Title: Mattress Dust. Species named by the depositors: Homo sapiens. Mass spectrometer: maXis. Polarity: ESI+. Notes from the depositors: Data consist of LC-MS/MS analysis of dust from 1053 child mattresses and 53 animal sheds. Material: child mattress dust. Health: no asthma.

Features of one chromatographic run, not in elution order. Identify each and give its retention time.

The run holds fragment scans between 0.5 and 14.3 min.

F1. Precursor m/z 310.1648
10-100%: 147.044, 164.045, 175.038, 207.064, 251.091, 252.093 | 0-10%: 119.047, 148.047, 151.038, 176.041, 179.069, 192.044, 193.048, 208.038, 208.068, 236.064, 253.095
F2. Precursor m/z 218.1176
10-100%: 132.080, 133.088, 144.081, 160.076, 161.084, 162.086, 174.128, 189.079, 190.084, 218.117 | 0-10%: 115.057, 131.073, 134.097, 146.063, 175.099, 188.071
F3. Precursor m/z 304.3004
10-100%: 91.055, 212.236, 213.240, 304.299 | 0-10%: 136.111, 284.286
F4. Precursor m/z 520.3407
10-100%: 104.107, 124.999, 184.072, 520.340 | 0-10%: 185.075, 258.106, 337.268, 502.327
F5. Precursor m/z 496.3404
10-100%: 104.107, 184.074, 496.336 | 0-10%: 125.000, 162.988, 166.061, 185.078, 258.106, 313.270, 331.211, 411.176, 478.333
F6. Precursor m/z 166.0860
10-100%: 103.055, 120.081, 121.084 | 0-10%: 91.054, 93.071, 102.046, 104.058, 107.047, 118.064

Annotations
F1 (310.1648): C16H24NO5, seen as [M]+. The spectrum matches Sinapine, [N+](C)(C)(C)CCOC(=O)C=Cc1cc(OC)c(O)c(OC)c1 (MSI level 2). Belongs to Cinnamic acids and derivatives. RT = 3.0 min.
Peak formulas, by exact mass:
- 147.044: C9H7O2+ coumaroyl acylium
- 151.038: C8H7O3+ loss of C8H17NO2
- 179.069: C10H11O3+ (*C=Cc1cc(OC)c(O)c(OC)c1)
- 207.064: C11H11O4+ (*C(=O)C=Cc1cc(OC)c(O)c(OC)c1)
- 251.091: C13H15O5+ (*CCOC(=O)C=Cc1cc(OC)c(O)c(OC)c1)
F2 (218.1176): Ion C13H16NO2+, likely [M+H]+ of C13H15NO2; structure open. Likely class: Coumarins and derivatives. Confidence 0.88. RT = 5.7 min.
Chance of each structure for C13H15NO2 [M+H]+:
- Coumarin 2, CCNc1cc2oc(=O)cc(C)c2cc1C, p=0.48
- CCOc1cccc(=O)c2c(C)[nH]c(C)c12, p=0.04
- not listed, p=0.48
Peak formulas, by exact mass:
- 132.080: C9H10N+ loss of C4H6O2
- 134.097: C9H12N+ loss of C4H4O2
- 144.081: C10H10N+ loss of C3H6O2
- 160.076: C10H10NO+ loss of C3H6O
- 174.128: C12H16N+ loss of CO2
- 188.071: C11H10NO2+ loss of C2H6
- 218.117: C13H16NO2+ precursor
F3 (304.3004): Benzododecinium, CCCCCCCCCCCC[N+](C)(C)Cc1ccccc1 or a close isomer (C21H38N, [M]+). Likely class: Benzene and substituted derivatives. RT = 7.4 min.
Chance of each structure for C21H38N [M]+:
- Benzododecinium, CCCCCCCCCCCC[N+](C)(C)Cc1ccccc1, p=0.97
- not listed, p=0.03
Peak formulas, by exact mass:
- 91.055: C7H7+
- 212.236: C14H30N+ loss of C7H8
- 304.299: C21H38N+ precursor
F4 (520.3407): Lipid: LPC 18:2 (C26H50NO7P, [M+H]+). RT = 7.3 min.
Peak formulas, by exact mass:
- 104.107: C5H14NO+
- 124.999: C2H6O4P+
- 184.072: C5H15NO4P+
- 502.327: C26H49NO6P+ loss of H2O
- 520.340: C26H51NO7P+ precursor
F5 (496.3404): Level 3: LPC 16:0 | C24H50NO7P | [M+H]+. RT = 7.6 min.
Peak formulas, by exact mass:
- 104.107: C5H14NO+
- 125.000: C2H6O4P+
- 478.333: C24H49NO6P+ loss of H2O
- 496.336: C24H51NO7P+ precursor
F6 (166.0860): Putatively Phenylalanine (C9H11NO2, [M+H]+): NC(Cc1ccccc1)C(=O)O. Class: Carboxylic acids and derivatives. RT = 0.5 min.
Peak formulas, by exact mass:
- 91.054: C7H7+ benzyl/tropylium
- 93.071: C7H9+ (*Cc1ccccc1)
- 103.055: C8H7+ loss of CH5NO2
- 107.047: C7H7O+ loss of C2H5NO
- 118.064: C8H8N+ loss of CH4O2
- 120.081: C8H10N+ phenylalanine immonium
